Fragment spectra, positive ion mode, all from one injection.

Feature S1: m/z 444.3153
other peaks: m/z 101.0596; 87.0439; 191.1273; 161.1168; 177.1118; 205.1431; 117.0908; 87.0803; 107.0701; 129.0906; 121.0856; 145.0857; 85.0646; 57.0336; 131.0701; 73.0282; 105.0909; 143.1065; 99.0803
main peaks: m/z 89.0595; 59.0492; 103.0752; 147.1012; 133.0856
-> Ion C20H46NO9+, likely [M+NH4]+ of C20H42O9; structure open. Likely class: Organooxygen compounds. Confidence 0.98. RT = 14.8 min

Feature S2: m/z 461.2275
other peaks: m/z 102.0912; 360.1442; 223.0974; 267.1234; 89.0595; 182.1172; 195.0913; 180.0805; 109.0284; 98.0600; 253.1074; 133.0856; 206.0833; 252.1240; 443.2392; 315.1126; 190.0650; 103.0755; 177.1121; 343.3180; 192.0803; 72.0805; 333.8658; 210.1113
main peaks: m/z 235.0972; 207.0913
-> Ion C25H29N6O3+, likely [M+H]+ of C25H28N6O3; structure open. Likely class: Benzene and substituted derivatives. Confidence 0.97. RT = 15.5 min

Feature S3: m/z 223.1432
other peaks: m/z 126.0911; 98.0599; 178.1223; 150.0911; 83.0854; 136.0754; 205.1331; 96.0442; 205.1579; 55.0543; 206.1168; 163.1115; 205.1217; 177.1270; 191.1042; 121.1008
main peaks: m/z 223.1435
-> Composition C12H19N2O2+; not identified further. Confidence 0.98. RT = 15.0 min

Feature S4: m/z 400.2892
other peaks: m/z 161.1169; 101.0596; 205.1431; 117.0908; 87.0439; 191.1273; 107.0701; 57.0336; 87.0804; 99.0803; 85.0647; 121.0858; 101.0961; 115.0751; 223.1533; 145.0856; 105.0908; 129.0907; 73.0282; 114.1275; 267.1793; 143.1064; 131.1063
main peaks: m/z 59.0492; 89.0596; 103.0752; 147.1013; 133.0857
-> Ion C18H42NO8+, likely [M+NH4]+ of C18H38O8; structure open. Likely class: Organooxygen compounds. Confidence 0.99. RT = 14.5 min

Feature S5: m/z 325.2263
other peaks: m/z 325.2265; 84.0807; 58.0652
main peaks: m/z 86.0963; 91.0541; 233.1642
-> [M]+ of C21H29N2O: Denatonium, CC[N+](CC)(CC(=O)Nc1c(C)cccc1C)Cc1ccccc1. Likely class: Carboxylic acids and derivatives. Confidence 0.90. RT = 14.4 min.
Structure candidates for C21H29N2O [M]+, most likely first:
- Denatonium, CC[N+](CC)(CC(=O)Nc1c(C)cccc1C)Cc1ccccc1: 0.90
- none of these: 0.10

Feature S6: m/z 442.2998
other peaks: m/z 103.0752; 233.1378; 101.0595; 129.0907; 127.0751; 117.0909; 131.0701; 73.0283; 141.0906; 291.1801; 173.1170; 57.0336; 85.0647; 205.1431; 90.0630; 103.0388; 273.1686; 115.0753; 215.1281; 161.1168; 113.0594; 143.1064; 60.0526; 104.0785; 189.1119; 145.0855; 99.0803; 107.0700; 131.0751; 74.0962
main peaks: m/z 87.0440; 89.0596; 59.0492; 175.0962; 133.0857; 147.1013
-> Ion C20H44NO9+, likely [M+NH4]+ of C20H40O9; structure open. Confidence 0.90. RT = 15.5 min

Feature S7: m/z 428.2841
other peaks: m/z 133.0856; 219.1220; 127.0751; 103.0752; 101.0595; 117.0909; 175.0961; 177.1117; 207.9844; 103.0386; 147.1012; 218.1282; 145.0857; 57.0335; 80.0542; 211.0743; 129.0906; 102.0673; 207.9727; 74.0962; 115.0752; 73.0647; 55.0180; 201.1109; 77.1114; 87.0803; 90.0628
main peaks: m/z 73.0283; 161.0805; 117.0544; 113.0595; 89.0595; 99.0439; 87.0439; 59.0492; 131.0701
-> Ion C19H42NO9+, likely [M+NH4]+ of C19H38O9; structure open. Confidence 0.98. RT = 15.3 min.
Structure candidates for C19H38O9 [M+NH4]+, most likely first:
- CC(C)(C)OC(=O)CCOCCOCCOCCOCCOCCOCCO: 0.22
- none of these: 0.78

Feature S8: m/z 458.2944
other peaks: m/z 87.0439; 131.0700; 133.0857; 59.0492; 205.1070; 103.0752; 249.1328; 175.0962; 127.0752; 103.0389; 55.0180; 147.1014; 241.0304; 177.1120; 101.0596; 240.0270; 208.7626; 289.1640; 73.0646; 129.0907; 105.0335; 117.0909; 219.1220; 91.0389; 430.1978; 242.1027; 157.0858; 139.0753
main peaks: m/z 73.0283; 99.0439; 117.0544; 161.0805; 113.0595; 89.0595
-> Ion C20H44NO10+, likely [M+NH4]+ of C20H40O10; structure open. Confidence 0.98. RT = 14.6 min

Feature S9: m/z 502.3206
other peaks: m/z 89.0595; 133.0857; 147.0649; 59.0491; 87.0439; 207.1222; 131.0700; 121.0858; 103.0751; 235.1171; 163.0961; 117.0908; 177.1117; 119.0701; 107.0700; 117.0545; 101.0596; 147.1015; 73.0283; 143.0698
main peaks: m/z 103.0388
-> Ion C22H48NO11+, likely [M+NH4]+ of C22H44O11; structure open. Confidence 0.99. RT = 15.2 min.
Structure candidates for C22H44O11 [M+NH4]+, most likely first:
- CC(C)(C)OC(=O)COCCOCCOCCOCCOCCOCCOCCOCCO: 0.34
- COCCOCCOCCOCCOCCOCCOCCOCCOCC(=O)OC(C)C (in silico): 0.06
- none of these: 0.60

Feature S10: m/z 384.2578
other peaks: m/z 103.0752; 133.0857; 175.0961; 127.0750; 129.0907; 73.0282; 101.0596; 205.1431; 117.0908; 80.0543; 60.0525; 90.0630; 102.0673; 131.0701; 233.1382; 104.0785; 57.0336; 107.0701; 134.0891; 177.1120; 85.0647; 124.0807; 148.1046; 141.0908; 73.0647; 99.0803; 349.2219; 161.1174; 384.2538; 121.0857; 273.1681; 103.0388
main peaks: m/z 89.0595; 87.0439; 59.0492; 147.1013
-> Ion C17H38NO8+, likely [M+NH4]+ of C17H34O8; structure open. Confidence 0.92. RT = 14.6 min

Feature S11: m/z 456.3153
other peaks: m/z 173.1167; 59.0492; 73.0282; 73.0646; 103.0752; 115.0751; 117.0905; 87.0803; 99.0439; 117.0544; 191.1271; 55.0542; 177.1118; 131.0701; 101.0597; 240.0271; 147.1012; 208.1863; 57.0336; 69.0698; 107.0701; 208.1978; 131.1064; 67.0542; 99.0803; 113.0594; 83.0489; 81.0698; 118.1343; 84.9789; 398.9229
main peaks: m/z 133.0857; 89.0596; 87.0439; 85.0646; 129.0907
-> Ion C21H46NO9+, likely [M+NH4]+ of C21H42O9; structure open. Likely class: Organooxygen compounds. Confidence 0.99. RT = 15.4 min

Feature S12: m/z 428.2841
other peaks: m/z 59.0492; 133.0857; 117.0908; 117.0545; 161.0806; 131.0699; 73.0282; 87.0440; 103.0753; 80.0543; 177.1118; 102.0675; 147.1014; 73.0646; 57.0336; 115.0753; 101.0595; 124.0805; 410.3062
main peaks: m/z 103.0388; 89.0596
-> Ion C19H42NO9+, likely [M+NH4]+ of C19H38O9; structure open. Likely class: Carboxylic acids and derivatives. Confidence 0.94. RT = 15.6 min.
Structure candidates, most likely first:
- COCCOCCOCCOCCOCCOCCOCC(=O)OC(C)(C)C as [M+NH4]+: 0.30
- COCCOCCOCCOCCOCCOCCOCCOCCOCCN as [M+H]+: 0.04
- CCCCOCCOCCOCCOCCOCCOCCOCC(=O)OC as [M+NH4]+: 0.03
- none of these: 0.63

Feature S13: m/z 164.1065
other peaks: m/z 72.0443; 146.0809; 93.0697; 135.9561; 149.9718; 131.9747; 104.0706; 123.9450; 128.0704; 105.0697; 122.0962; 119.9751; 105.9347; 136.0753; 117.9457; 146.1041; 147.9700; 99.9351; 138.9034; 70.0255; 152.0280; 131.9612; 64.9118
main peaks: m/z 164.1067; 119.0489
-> Ion C10H14NO+, likely [M+H]+ of C10H13NO; structure open. Confidence 0.95. RT = 14.5 min

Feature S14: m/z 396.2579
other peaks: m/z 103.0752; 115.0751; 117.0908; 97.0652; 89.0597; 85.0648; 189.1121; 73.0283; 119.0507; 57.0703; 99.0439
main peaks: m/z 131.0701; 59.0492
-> Ion C18H38NO8+, likely [M+NH4]+ of C18H34O8; structure open. Confidence 0.93. RT = 15.8 min

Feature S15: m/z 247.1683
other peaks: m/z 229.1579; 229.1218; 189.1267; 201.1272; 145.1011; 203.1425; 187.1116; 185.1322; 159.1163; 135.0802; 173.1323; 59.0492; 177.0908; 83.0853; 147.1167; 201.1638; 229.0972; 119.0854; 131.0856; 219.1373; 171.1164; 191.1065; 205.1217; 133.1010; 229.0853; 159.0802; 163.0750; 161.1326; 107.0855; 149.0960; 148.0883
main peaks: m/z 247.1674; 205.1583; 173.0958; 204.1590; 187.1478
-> Composition C16H23O2+; not identified further. Confidence 0.99. RT = 15.7 min

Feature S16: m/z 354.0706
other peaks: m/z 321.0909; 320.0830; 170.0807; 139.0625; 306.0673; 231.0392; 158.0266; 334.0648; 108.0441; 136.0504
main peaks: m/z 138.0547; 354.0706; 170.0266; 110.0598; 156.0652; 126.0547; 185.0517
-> C15H13F2N3O3S, [M+H]+: 4'-O-Demethyl pantoprazole sulfide or an isomer (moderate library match). COc1c(CSc2nc3ccc(OC(F)F)cc3[nH]2)[nH]ccc1=O. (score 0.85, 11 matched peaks). RT = 14.7 min

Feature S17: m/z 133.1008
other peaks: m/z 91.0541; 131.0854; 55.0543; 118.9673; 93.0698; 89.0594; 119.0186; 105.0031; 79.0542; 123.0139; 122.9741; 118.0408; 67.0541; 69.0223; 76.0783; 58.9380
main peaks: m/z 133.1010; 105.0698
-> Composition C10H13+; not identified further. May be an in-source fragment. Confidence 1.00. RT = 14.4 min

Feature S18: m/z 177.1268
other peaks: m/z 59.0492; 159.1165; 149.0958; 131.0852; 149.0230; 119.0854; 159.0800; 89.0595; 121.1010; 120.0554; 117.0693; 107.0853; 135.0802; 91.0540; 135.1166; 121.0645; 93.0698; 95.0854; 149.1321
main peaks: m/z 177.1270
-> Composition C12H17O+; not identified further. Confidence 1.00. RT = 14.9 min

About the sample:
MS platform: Q Exactive HF
Study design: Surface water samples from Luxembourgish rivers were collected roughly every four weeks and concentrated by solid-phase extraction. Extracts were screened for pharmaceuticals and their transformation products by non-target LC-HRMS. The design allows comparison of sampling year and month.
Sample metadata: setting: river, Luxembourg monitoring; extract: solid-phase extraction (HLB disk), acetonitrile/water 10:90; method: LC-HRMS Q Exactive HF, positive mode; material: river surface water
Data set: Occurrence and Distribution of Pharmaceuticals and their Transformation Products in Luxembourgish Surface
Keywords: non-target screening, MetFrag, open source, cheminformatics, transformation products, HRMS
